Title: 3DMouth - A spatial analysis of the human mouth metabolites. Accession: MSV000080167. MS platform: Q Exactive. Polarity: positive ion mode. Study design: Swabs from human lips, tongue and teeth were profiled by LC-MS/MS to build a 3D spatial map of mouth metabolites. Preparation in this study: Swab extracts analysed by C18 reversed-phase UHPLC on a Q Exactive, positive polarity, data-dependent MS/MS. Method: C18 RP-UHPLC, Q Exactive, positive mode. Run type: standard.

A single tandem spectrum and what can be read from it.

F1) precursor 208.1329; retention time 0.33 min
149.060 = 100 C9H9O2+
208.133 = 92 precursor
184.969 = 20
192.104 = 16
103.076 = 14 C5H11O2+
203.938 = 14
150.065 = 12
151.041 = 10
140.070 = 10 C7H10NO2+
107.049 = 10 C7H7O+
Interpretation: Composition C12H18NO2+; not identified further. Confidence 0.94.
